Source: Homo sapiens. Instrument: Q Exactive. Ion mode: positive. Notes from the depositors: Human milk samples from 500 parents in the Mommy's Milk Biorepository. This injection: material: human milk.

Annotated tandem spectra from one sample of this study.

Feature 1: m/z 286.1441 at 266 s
{69.0704 : 8.5 (C5H9+), 74.0968 : 4.7, 84.0808 : 3.9 (C5H10N+), 95.0494 : 2.9, 95.0857 : 5.0, 96.9040 : 4.0, 102.0497 : 2.9, 111.1168 : 4.8, 112.0758 : 7.7 (C6H10NO+), 119.0471 : 3.3, 135.0441 : 19.3 (C8H7O2+), 143.0493 : 5.5 (C10H7O+), 201.0548 : 100.0 (C12H9O3+), 202.0582 : 15.1, 269.1772 : 3.9, 286.1439 : 72.8 (precursor)}
Result: [M+H]+ of C17H19NO3. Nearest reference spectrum Piperine, O=C(C=CC=Cc1ccc2c(c1)OCO2)N1CCCCC1; the fit is partial, so an isomer is as likely. Belongs to Alkaloids and derivatives.

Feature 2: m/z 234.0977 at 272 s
{52.0033 : 5.0, 57.0704 : 11.4 (C4H9+), 73.0287 : 100.0 (C3H5O2+), 73.9213 : 4.4, 81.0337 : 15.7 (C5H5O+), 83.0494 : 6.0 (C5H7O+), 91.8918 : 5.6, 101.0597 : 6.7 (C5H9O2+), 108.0444 : 5.7 (C6H6NO+), 110.0603 : 7.3 (C6H8NO+), 111.0443 : 15.0 (C6H7O2+), 126.0550 : 9.1 (C6H8NO2+), 133.1010 : 5.8, 151.0757 : 5.9, 155.0703 : 10.7 (C8H11O3+), 161.0599 : 5.7, 161.0712 : 5.0, 173.0713 : 5.5, 173.0809 : 8.9 (C8H13O4+), 175.0870 : 6.9, 179.0703 : 9.3, 188.0707 : 5.8, 188.0918 : 47.0 (C8H14NO4+), 190.0864 : 6.7, 199.0876 : 8.0, 215.0819 : 23.8, 216.0664 : 5.7, 217.0974 : 29.8, 217.1075 : 23.2, 218.0817 : 5.5, 234.0971 : 30.9 (precursor)}
Result: The ion is C9H16NO6+. Confidence 0.97.
Chance of each structure for C9H15NO6 [M+H]+: 2-[bis(2-formyloxyethyl)amino]ethyl formate, O=COCCN(CCOC=O)CCOC=O, p=0.16; 2-[(1-carboxy-2-methylpropyl)amino]butanedioic acid, CC(C)C(NC(CC(=O)O)C(=O)O)C(=O)O, p=0.04; 2-[[(1S)-1-carboxyethyl]amino]hexanedioic acid, CC(NC(CCCC(=O)O)C(=O)O)C(=O)O, p=0.03; other, p=0.77

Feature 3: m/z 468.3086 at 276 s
{60.0812 : 4.3 (C3H10N+), 72.0495 : 4.1, 80.1157 : 4.0, 86.0966 : 20.9 (C5H12N+), 86.9758 : 4.0, 87.0440 : 5.5 (C4H7O2+), 89.0598 : 23.3 (C4H9O2+), 90.9765 : 3.7, 104.1070 : 69.1 (C5H14NO+), 105.0700 : 47.3 (C8H9+), 121.0648 : 12.1 (C8H9O+), 124.9998 : 8.1 (C2H6O4P+), 128.9537 : 3.9, 133.0858 : 10.2 (C6H13O3+), 184.0735 : 100.0 (C5H15NO4P+), 234.2060 : 4.8 (C12H28NO3+), 271.7981 : 4.3, 468.3100 : 8.2 (precursor)}
Result: [M+H]+ of LPC 14:0, C22H46NO7P (rule-based lipid annotation).

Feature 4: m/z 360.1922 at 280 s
{85.0286 : 5.0 (C4H5O2+), 91.0391 : 2.6, 106.0652 : 15.1 (C7H8N+), 127.0391 : 2.6, 132.0448 : 4.6 (C8H6NO+), 145.0496 : 4.1 (C6H9O4+), 150.0552 : 100.0 (C8H8NO2+), 151.0585 : 8.5, 163.0605 : 3.2, 164.0708 : 30.3 (C9H10NO2+), 165.0741 : 2.8, 301.1186 : 31.1 (C16H17N2O4+), 302.1218 : 5.6, 319.1291 : 9.2, 320.1327 : 2.5}
Result: C19H26N3O4+; most likely C19H22N2O4 as [M+NH4]+. No structure assigned. Class: Benzene and substituted derivatives. Confidence 0.98.
Chance of each structure for C19H22N2O4 [M+NH4]+: COC(=O)Nc1ccc(Cc2ccc(NC(=O)OC(C)C)cc2)cc1 (in silico), p=0.21; CCCOC(=O)Nc1ccc(Cc2ccc(NC(=O)OC)cc2)cc1, p=0.05; other, p=0.74

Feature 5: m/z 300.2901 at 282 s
{50.9202 : 10.3, 67.0546 : 14.7 (C5H7+), 69.0703 : 11.4 (C5H9+), 71.0860 : 12.5 (C5H11+), 74.0968 : 32.9 (C4H12N+), 75.1066 : 12.3, 81.0700 : 19.1 (C6H9+), 88.0761 : 14.6 (C4H10NO+), 90.8982 : 11.7, 95.0855 : 18.0 (C7H11+), 106.0653 : 40.2, 112.0756 : 11.5 (C6H10NO+), 121.1010 : 11.5 (C9H13+), 133.0860 : 13.6, 150.0550 : 61.5, 164.0702 : 12.1, 190.9838 : 12.6, 230.0388 : 12.5, 282.2793 : 100.0 (C18H36NO+), 283.2837 : 24.6}
Result: The ion is C18H38NO2+. Class: Fatty Acyls. Confidence 1.00.

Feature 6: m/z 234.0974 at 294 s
{57.0704 : 3.8, 71.0859 : 2.7, 73.0288 : 100.0 (C3H5O2+), 81.0337 : 7.6 (C5H5O+), 83.0494 : 3.3, 91.8902 : 4.4, 91.8928 : 3.4, 95.9974 : 3.2, 101.0598 : 3.7, 107.0700 : 3.5, 108.0444 : 4.4 (C6H6NO+), 111.0442 : 7.2 (C6H7O2+), 126.0553 : 3.5, 138.0552 : 6.0 (C7H8NO2+), 145.8339 : 3.0, 155.0701 : 5.5 (C8H11O3+), 157.8600 : 3.1, 158.0852 : 3.2, 173.0813 : 7.1 (C8H13O4+), 175.0869 : 6.6, 188.0918 : 53.5 (C8H14NO4+), 189.0951 : 4.1, 192.0658 : 3.2, 202.1390 : 3.6, 215.0817 : 10.4, 216.0658 : 3.6, 217.0974 : 13.7, 217.1075 : 9.7, 234.0973 : 19.3 (precursor)}
Result: The ion is C9H16NO6+. Confidence 0.97.
Chance of each structure for C9H15NO6 [M+H]+: 2-[bis(2-formyloxyethyl)amino]ethyl formate, O=COCCN(CCOC=O)CCOC=O, p=0.17; 2-[(1-carboxy-2-methylpropyl)amino]butanedioic acid, CC(C)C(NC(CC(=O)O)C(=O)O)C(=O)O, p=0.04; 2-[[(1S)-1-carboxyethyl]amino]hexanedioic acid, CC(NC(CCCC(=O)O)C(=O)O)C(=O)O, p=0.03; other, p=0.76

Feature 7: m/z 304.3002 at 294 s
{58.0657 : 24.5 (C3H8N+), 90.9768 : 14.5, 91.0544 : 63.5 (C7H7+), 92.0577 : 5.3, 111.1170 : 2.0, 199.1695 : 1.5, 212.2375 : 35.0 (C14H30N+), 213.2409 : 5.7, 304.3002 : 100.0 (precursor)}
Result: Benzododecinium, CCCCCCCCCCCC[N+](C)(C)Cc1ccccc1 or a close isomer (C21H38N, [M]+). Class: Benzene and substituted derivatives. Confidence 0.95.
Chance of each structure for C21H38N [M]+: Benzododecinium, CCCCCCCCCCCC[N+](C)(C)Cc1ccccc1, p=0.95; other, p=0.05

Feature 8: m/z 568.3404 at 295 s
{60.0812 : 5.3 (C3H10N+), 86.0966 : 17.1 (C5H12N+), 104.1071 : 73.1 (C5H14NO+), 105.1104 : 2.1, 125.0000 : 5.1 (C2H6O4P+), 184.0735 : 100.0 (C5H15NO4P+), 185.0767 : 4.1}
Result: lysophosphatidylcholine; LPC 22:6; C30H50NO7P; [M+H]+.

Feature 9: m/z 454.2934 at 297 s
{57.0340 : 3.5, 57.0704 : 14.0 (C4H9+), 67.0546 : 2.1, 69.0703 : 4.0, 71.0859 : 10.2 (C5H11+), 81.0701 : 5.6 (C6H9+), 83.0857 : 4.5 (C6H11+), 85.1012 : 5.2 (C6H13+), 89.0599 : 3.4, 95.0856 : 10.5 (C7H11+), 97.1013 : 2.6, 109.1013 : 6.6 (C8H13+), 123.1170 : 2.9, 239.2373 : 2.6, 257.2480 : 2.5, 282.2796 : 2.0, 313.2739 : 100.0 (C19H37O3+), 314.2775 : 22.7}
Result: Level 3: LPE 16:0 | C21H44NO7P | [M+H]+.

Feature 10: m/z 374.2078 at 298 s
{106.0652 : 17.3 (C7H8N+), 132.0445 : 10.4 (C8H6NO+), 150.0552 : 100.0 (C8H8NO2+), 151.0584 : 7.5, 164.0708 : 42.1 (C9H10NO2+), 165.0741 : 3.7, 206.1177 : 3.6, 301.1185 : 9.9 (C16H17N2O4+), 319.1292 : 3.8}
Result: C20H28N3O4+; most likely C20H24N2O4 as [M+NH4]+. No structure assigned. Class: Benzene and substituted derivatives. Confidence 0.98.
Chance of each structure for C20H24N2O4 [M+NH4]+: COC(=O)Nc1ccc(Cc2ccc(NC(=O)OC(C)(C)C)cc2)cc1 (in silico), p=0.10; CCCCOC(=O)Nc1ccc(Cc2ccc(NC(=O)OC)cc2)cc1, p=0.05; other, p=0.85

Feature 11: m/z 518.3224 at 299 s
{57.0704 : 7.7 (C4H9+), 60.0813 : 6.7 (C3H10N+), 62.9497 : 5.2, 85.1013 : 9.0 (C6H13+), 86.0966 : 45.4 (C5H12N+), 95.0854 : 6.2 (C7H11+), 97.9876 : 5.8 (C3NO3+), 104.1071 : 71.4 (C5H14NO+), 127.8424 : 5.4, 128.0191 : 6.1, 146.9818 : 73.2 (C2H5NaO4P+), 152.0582 : 5.9, 184.0734 : 100.0, 229.0542 : 5.6, 291.2964 : 6.4, 313.2734 : 27.1 (C19H37O3+), 459.2482 : 11.1 (C21H41NaO7P+)}
Result: The ion is C24H50NNaO7P+. Class: Glycerophospholipids. Confidence 1.00.

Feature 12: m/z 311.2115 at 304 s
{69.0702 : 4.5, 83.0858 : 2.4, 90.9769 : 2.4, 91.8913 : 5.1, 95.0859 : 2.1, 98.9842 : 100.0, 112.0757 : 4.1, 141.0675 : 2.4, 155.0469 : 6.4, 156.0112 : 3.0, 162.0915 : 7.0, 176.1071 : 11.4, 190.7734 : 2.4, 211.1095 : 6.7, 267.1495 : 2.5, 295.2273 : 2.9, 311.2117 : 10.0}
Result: No confident match or formula.

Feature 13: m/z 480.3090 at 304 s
{55.0548 : 6.0 (C4H7+), 57.0340 : 5.6 (C3H5O+), 57.0704 : 5.5 (C4H9+), 67.0547 : 7.3 (C5H7+), 69.0702 : 14.0 (C5H9+), 71.0859 : 4.5 (C5H11+), 79.0545 : 3.7, 81.0701 : 15.4 (C6H9+), 83.0857 : 13.7 (C6H11+), 85.1014 : 3.2, 91.8923 : 3.3, 93.0700 : 4.3 (C7H9+), 95.0857 : 13.2 (C7H11+), 97.1013 : 11.8 (C7H13+), 107.0857 : 3.5, 109.1013 : 7.6 (C8H13+), 111.1172 : 3.7, 121.1013 : 9.2 (C9H13+), 123.1169 : 3.4, 125.0965 : 2.1, 135.1169 : 8.3 (C10H15+), 139.1118 : 3.2, 149.1328 : 3.4, 163.1482 : 2.3, 247.2433 : 2.5, 265.2530 : 3.7, 308.2954 : 2.9, 339.2897 : 100.0 (C21H39O3+), 340.2931 : 28.2, 341.2962 : 2.6}
Result: Lipid: LPE 18:1 (C23H46NO7P, [M+H]+). The chain is known only by its carbons and double bonds.

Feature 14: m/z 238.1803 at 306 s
{57.0704 : 100.0 (C4H9+), 58.0737 : 3.7, 59.0497 : 5.0 (C3H7O+), 60.0813 : 4.6, 81.0336 : 9.3 (C5H5O+), 83.0491 : 4.8 (C5H7O+), 85.0287 : 4.6 (C4H5O2+), 89.0597 : 12.4, 90.9768 : 7.8, 99.0804 : 4.5 (C6H11O+), 100.1121 : 9.2, 101.0697 : 3.7, 101.0742 : 4.2, 109.1013 : 6.3 (C8H13+), 110.9097 : 4.0, 130.1250 : 4.0, 137.0598 : 7.5 (C8H9O2+), 146.0603 : 7.8, 147.0680 : 5.5, 147.0803 : 3.9, 151.0757 : 11.1 (C9H11O2+), 165.0912 : 43.7 (C10H13O2+), 166.0944 : 5.9, 167.1544 : 10.8, 220.0973 : 6.4, 221.1533 : 19.7 (C14H21O2+)}
Result: The ion is C14H24NO2+. Confidence 1.00.

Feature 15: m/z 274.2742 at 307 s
{57.0704 : 17.4 (C4H9+), 62.0653 : 1.9, 70.0655 : 3.4 (C4H8N+), 71.0858 : 8.7 (C5H11+), 73.0287 : 3.4, 80.0564 : 2.5, 80.9479 : 3.0, 85.1014 : 4.2 (C6H13+), 88.0758 : 12.6 (C4H10NO+), 90.9767 : 3.7, 91.8910 : 3.4, 95.0856 : 10.2, 102.0911 : 5.0 (C5H12NO+), 106.0862 : 13.2 (C4H12NO2+), 109.1012 : 6.9, 118.0881 : 2.4, 132.8518 : 2.6, 188.9306 : 3.0, 218.7724 : 3.2, 256.2638 : 8.7 (C16H34NO+), 257.2109 : 9.0, 274.2742 : 100.0 (precursor)}
Result: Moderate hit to Lauryldiethanolamine, CCCCCCCCCCCCN(CCO)CCO; C16H35NO2 as [M+H]+. The formula is firmer than the structure. Branching and double-bond position are not determined by this spectrum.

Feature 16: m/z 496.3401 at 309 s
{60.0813 : 4.4 (C3H10N+), 86.0966 : 18.9 (C5H12N+), 87.1001 : 2.0, 104.1071 : 75.0 (C5H14NO+), 125.0000 : 6.4 (C2H6O4P+), 133.0858 : 2.0, 184.0735 : 100.0 (C5H15NO4P+), 185.0767 : 4.6, 313.2735 : 2.7, 478.3292 : 2.4, 496.3398 : 5.1 (precursor)}
Result: Level 3: LPC 16:0 | C24H50NO7P | [M+H]+. Branching and the place of the chain on the backbone are not determined.

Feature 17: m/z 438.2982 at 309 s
{56.0500 : 2.2, 57.0340 : 2.0, 57.0704 : 5.2, 58.0656 : 4.2, 67.0546 : 2.9, 69.0702 : 7.1, 70.0656 : 2.0 (C4H8N+), 71.0859 : 4.2, 74.0604 : 2.1, 83.0857 : 5.4 (C6H11+), 84.0809 : 20.4 (C5H10N+), 85.1014 : 3.3 (C6H13+), 89.0598 : 12.7, 91.8905 : 3.5, 95.0858 : 2.5 (C7H11+), 97.1012 : 5.2 (C7H13+), 98.0966 : 2.8 (C6H12N+), 98.9843 : 3.4 (H4O4P+), 133.0860 : 3.7, 142.0266 : 2.5 (C2H9NO4P+), 155.0105 : 9.5 (C3H8O5P+), 266.2844 : 100.0 (C18H36N+), 267.2879 : 20.5, 284.2949 : 44.6 (C18H38NO+), 285.2983 : 9.9, 364.2620 : 2.6 (C18H39NO4P+), 420.2873 : 12.9, 421.2906 : 2.6, 438.2977 : 16.3 (precursor)}
Result: [M+H]+ of C21H44NO6P. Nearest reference: LPE O-16:1; the fit is partial. Belongs to ether lysophosphatidylethanolamine.

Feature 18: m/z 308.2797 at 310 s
{57.0704 : 22.2 (C4H9+), 60.0342 : 2.3, 63.9643 : 2.1, 71.0859 : 29.2 (C5H11+), 73.0651 : 2.9, 74.0967 : 2.1, 85.1014 : 30.2 (C6H13+), 87.0958 : 2.2, 89.0598 : 100.0, 90.0631 : 5.6, 90.9764 : 2.2, 93.9515 : 2.1, 107.0704 : 3.2, 133.0860 : 20.9, 150.8999 : 2.8, 151.0966 : 61.4 (C6H15O4+), 152.0999 : 4.7, 193.1221 : 2.5, 291.2534 : 13.2 (C16H35O4+)}
Result: C16H38NO4+; most likely C16H34O4 as [M+NH4]+. No structure assigned. Class: Organooxygen compounds. Confidence 0.98.
Chance of each structure for C16H34O4 [M+NH4]+: 2-[2-(2-decoxyethoxy)ethoxy]ethanol, CCCCCCCCCCOCCOCCOCCO, p=0.49; 2-[2-[2-(8-methylnonoxy)ethoxy]ethoxy]ethanol, CC(C)CCCCCCCOCCOCCOCCO, p=0.14; 2-[2-[2-(3-methylnonoxy)ethoxy]ethoxy]ethanol, CCCCCCC(C)CCOCCOCCOCCO, p=0.06; 2-[2-[2-(7-methylnonoxy)ethoxy]ethoxy]ethanol, CCC(C)CCCCCCOCCOCCOCCO, p=0.04; other, p=0.27
